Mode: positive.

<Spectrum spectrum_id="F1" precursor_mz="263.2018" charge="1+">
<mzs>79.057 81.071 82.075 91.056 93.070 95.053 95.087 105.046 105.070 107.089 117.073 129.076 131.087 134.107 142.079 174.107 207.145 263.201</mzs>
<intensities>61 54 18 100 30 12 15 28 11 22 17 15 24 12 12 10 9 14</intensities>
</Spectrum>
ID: Composition C17H27O2+; not identified further. Confidence 0.99. Eluted at 3.3 min.
Peaks: m/z 79.057 C6H7+ (C11H20O2 lost); m/z 81.071 C6H9+ (C11H18O2 lost); m/z 91.056 C7H7+ (C10H20O2 lost); m/z 93.070 C7H9+ (C10H18O2 lost); m/z 95.087 C7H11+ (C10H16O2 lost); m/z 105.070 C8H9+ (C9H18O2 lost); m/z 131.087 C10H11+ (C7H16O2 lost); m/z 263.201 C17H27O2+ precursor

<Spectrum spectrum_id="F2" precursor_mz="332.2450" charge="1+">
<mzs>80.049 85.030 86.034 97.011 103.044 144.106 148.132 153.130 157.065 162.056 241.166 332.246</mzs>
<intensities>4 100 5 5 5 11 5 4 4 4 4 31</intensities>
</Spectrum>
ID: Composition C17H34NO5+; not identified further. Likely class: Fatty Acyls. Confidence 0.99. Eluted at 2.6 min.
Peaks: m/z 80.049 C5H6N+; m/z 85.030 C4H5O2+; m/z 153.130 C10H17O+ (C7H17NO4 lost); m/z 157.065 C11H9O+ (C6H25NO4 lost); m/z 332.246 C17H34NO5+ precursor

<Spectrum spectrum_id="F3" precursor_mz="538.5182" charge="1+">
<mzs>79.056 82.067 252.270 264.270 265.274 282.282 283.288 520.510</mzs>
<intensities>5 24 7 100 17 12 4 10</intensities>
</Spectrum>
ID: Cer 18:1;O2/16:0, C34H67NO3, [M+H]+ (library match). Compound class: ceramide. Eluted at 5.2 min.
Peaks: m/z 79.056 C6H7+; m/z 82.067 C5H8N+; m/z 252.270 C17H34N+; m/z 264.270 C18H34N+; m/z 282.282 C18H36NO+

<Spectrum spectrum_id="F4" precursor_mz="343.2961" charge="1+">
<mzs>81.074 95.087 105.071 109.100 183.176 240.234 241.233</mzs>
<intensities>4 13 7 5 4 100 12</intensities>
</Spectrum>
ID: Composition C19H39N2O3+; not identified further. Likely class: Carboxylic acids and derivatives. Confidence 0.99. Eluted at 2.9 min.
Peaks: m/z 95.087 C7H11+; m/z 105.071 C8H9+; m/z 109.100 C8H13+; m/z 183.176 C12H23O+ (C7H16N2O2 lost); m/z 240.234 C15H30NO+ (C4H9NO2 lost)

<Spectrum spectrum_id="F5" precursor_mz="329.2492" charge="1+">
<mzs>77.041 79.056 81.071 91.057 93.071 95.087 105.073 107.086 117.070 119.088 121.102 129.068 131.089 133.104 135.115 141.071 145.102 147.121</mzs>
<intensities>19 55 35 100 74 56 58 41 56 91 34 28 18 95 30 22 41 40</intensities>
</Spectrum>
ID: Composition C22H33O2+; not identified further. Confidence 1.00. Eluted at 4.1 min.
Peaks: m/z 77.041 C6H5+; m/z 79.056 C6H7+; m/z 81.071 C6H9+; m/z 91.057 C7H7+; m/z 93.071 C7H9+; m/z 95.087 C7H11+; m/z 107.086 C8H11+; m/z 117.070 C9H9+; m/z 119.088 C9H11+; m/z 121.102 C9H13+; m/z 133.104 C10H13+ (C12H20O2 lost); m/z 141.071 C11H9+ (C11H24O2 lost); m/z 145.102 C11H13+ (C11H20O2 lost)

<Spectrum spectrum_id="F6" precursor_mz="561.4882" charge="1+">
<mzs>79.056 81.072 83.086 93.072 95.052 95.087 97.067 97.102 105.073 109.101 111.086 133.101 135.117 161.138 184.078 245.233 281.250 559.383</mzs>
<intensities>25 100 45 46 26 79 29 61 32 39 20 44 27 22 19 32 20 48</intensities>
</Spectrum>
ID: Composition C36H65O4+; not identified further. Likely class: Fatty Acyls. Confidence 1.00. Eluted at 4.1 min.
Peaks: m/z 79.056 C6H7+; m/z 81.072 C6H9+; m/z 83.086 C6H11+; m/z 93.072 C7H9+; m/z 95.052 C6H7O+; m/z 95.087 C7H11+; m/z 97.067 C6H9O+; m/z 97.102 C7H13+; m/z 109.101 C8H13+; m/z 133.101 C10H13+; m/z 135.117 C10H15+; m/z 281.250 C18H33O2+

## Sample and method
Species: Mus musculus
MS platform: maXis
Sample: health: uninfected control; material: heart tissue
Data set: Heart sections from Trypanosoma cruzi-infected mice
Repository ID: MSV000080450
